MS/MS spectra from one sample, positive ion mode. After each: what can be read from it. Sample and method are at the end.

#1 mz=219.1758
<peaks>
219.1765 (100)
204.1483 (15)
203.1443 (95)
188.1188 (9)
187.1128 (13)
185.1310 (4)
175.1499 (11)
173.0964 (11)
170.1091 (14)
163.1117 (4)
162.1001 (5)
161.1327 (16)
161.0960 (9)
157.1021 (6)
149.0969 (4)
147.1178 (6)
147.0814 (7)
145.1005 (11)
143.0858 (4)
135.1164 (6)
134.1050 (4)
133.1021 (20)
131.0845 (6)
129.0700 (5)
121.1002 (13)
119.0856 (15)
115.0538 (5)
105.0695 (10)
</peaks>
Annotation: The ion is C15H23O+. Retention 4.4 min.
Peaks: 219.1765: precursor | 203.1443: C14H19O+ loss of CH4 | 185.1310: C14H17+ loss of CH6O | 175.1499: C13H19+ loss of C2H4O | 163.1117: C11H15O+ loss of C4H8 | 161.1327: C12H17+ loss of C3H6O | 161.0960: C11H13O+ loss of C4H10 | 157.1021: C12H13+ loss of C3H10O | 147.1178: C11H15+ loss of C4H8O | 147.0814: C10H11O+ loss of C5H12 | 145.1005: C11H13+ loss of C4H10O | 135.1164: C10H15+ loss of C5H8O | 133.1021: C10H13+ loss of C5H10O | 131.0845: C10H11+ loss of C5H12O | 121.1002: C9H13+ loss of C6H10O | 119.0856: C9H11+ | 115.0538: C9H7+ | 105.0695: C8H9+

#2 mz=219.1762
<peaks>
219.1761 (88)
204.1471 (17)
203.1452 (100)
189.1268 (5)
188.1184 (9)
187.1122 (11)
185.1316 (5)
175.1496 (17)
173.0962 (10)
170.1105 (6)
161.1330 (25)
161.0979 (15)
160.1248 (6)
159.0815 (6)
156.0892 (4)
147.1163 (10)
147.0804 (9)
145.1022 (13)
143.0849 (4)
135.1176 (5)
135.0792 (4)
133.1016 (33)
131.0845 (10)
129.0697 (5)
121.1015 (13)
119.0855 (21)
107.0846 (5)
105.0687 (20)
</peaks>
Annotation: The ion is C15H23O+. Retention 4.4 min.
Peaks: 219.1761: precursor | 203.1452: C14H19O+ loss of CH4 | 189.1268: C13H17O+ loss of C2H6 | 185.1316: C14H17+ loss of CH6O | 175.1496: C13H19+ loss of C2H4O | 161.1330: C12H17+ loss of C3H6O | 161.0979: C11H13O+ loss of C4H10 | 147.1163: C11H15+ loss of C4H8O | 147.0804: C10H11O+ loss of C5H12 | 145.1022: C11H13+ loss of C4H10O | 135.1176: C10H15+ loss of C5H8O | 135.0792: C9H11O+ loss of C6H12 | 133.1016: C10H13+ loss of C5H10O | 131.0845: C10H11+ loss of C5H12O | 121.1015: C9H13+ loss of C6H10O | 119.0855: C9H11+ | 107.0846: C8H11+ | 105.0687: C8H9+

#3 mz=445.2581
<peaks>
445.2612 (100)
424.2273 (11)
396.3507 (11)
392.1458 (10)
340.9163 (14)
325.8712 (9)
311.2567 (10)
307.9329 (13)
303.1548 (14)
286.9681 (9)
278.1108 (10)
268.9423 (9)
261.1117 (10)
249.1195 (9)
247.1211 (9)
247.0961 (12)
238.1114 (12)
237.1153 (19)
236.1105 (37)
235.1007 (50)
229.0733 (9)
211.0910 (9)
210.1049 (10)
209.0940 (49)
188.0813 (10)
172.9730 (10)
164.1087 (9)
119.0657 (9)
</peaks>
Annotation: Not annotated. Retention 5.0 min.

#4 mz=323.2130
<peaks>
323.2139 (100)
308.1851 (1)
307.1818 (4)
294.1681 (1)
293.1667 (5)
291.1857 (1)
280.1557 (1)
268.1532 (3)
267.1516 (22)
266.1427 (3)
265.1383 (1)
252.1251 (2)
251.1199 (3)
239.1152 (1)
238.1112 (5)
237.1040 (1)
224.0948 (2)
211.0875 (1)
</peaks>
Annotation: C21H27N2O+; most likely C21H26N2O as [M+H]+. No structure assigned. Retention 5.3 min.
Peaks: 323.2139: precursor | 307.1818: C20H23N2O+ loss of CH4 | 293.1667: C19H21N2O+ loss of C2H6 | 267.1516: C17H19N2O+ loss of C4H8 | 251.1199: C16H15N2O+ loss of C5H12 | 237.1040: C15H13N2O+ loss of C6H14 | 211.0875: C13H11N2O+
Possible structures for C21H26N2O [M+H]+ (probability): 4-(1H-benzimidazol-2-yl)-2,6-ditert-butylphenol, CC(C)(C)c1cc(-c2nc3ccccc3[nH]2)cc(C(C)(C)C)c1O (0.48) | 2-(1H-benzimidazol-2-yl)-4,6-ditert-butylphenol, CC(C)(C)c1cc(-c2nc3ccccc3[nH]2)c(O)c(C(C)(C)C)c1 (0.04) | something else (0.48)

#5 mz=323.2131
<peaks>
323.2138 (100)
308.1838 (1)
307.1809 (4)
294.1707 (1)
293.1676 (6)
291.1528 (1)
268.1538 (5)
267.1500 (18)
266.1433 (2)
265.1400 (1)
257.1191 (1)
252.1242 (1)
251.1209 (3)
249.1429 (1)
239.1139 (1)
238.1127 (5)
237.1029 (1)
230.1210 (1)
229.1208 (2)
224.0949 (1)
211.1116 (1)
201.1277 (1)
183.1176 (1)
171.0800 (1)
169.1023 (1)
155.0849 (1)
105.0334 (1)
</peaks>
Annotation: C21H27N2O+; most likely C21H26N2O as [M+H]+. No structure assigned. Retention 5.4 min.
Peaks: 323.2138: precursor | 307.1809: C20H23N2O+ loss of CH4 | 293.1676: C19H21N2O+ loss of C2H6 | 267.1500: C17H19N2O+ loss of C4H8 | 251.1209: C16H15N2O+ loss of C5H12 | 237.1029: C15H13N2O+ loss of C6H14 | 211.1116: C15H15O+ | 201.1277: C14H17O+ | 183.1176: C14H15+ | 169.1023: C13H13+ | 155.0849: C12H11+ | 105.0334: C7H5O+
Possible structures for C21H26N2O [M+H]+ (probability): 4-(1H-benzimidazol-2-yl)-2,6-ditert-butylphenol, CC(C)(C)c1cc(-c2nc3ccccc3[nH]2)cc(C(C)(C)C)c1O (0.48) | 2-(1H-benzimidazol-2-yl)-4,6-ditert-butylphenol, CC(C)(C)c1cc(-c2nc3ccccc3[nH]2)c(O)c(C(C)(C)C)c1 (0.04) | something else (0.48)

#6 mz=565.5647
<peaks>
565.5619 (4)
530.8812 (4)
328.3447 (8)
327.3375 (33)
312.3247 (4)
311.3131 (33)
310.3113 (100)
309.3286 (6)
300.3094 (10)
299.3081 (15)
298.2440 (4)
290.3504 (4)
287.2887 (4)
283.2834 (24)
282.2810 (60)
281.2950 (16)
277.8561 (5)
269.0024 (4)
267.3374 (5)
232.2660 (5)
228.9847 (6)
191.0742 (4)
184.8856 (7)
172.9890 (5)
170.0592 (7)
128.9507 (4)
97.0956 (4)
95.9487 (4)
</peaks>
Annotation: C36H73N2O2+; most likely C36H72N2O2 as [M+H]+. No structure assigned. Class: Fatty Acyls. Retention 9.0 min.
Peaks: 327.3375: C20H43N2O+ | 312.3247: C20H42NO+ | 310.3113: C20H40NO+ | 309.3286: C20H41N2+ | 299.3081: C18H39N2O+ | 282.2810: C18H36NO+ | 281.2950: C18H37N2+
Possible structures for C36H72N2O2 [M+H]+ (probability): N-[2-(hexadecanoylamino)ethyl]octadecanamide, CCCCCCCCCCCCCCCCCC(=O)NCCNC(=O)CCCCCCCCCCCCCCC (0.58) | something else (0.42)

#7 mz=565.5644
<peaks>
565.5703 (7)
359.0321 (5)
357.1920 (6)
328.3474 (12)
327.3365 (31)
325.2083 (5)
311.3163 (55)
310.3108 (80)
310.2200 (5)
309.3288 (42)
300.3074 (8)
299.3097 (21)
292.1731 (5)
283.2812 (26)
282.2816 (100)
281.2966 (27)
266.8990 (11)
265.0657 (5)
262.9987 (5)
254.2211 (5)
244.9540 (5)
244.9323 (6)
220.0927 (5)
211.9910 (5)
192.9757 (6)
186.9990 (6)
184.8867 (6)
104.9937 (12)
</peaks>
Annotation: C36H73N2O2+; most likely C36H72N2O2 as [M+H]+. No structure assigned. Class: Fatty Acyls. Retention 9.0 min.
Peaks: 565.5703: precursor | 327.3365: C20H43N2O+ | 310.3108: C20H40NO+ | 309.3288: C20H41N2+ | 282.2816: C18H36NO+ | 281.2966: C18H37N2+
Possible structures for C36H72N2O2 [M+H]+ (probability): N-[2-(hexadecanoylamino)ethyl]octadecanamide, CCCCCCCCCCCCCCCCCC(=O)NCCNC(=O)CCCCCCCCCCCCCCC (0.58) | something else (0.42)

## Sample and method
Mass spectrometer: impact
Preparation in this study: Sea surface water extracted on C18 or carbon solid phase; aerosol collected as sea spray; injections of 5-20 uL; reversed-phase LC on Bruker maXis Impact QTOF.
Run details: extract: carbon solid-phase filter; method: injection 20 uL; material: sea surface water
Dataset: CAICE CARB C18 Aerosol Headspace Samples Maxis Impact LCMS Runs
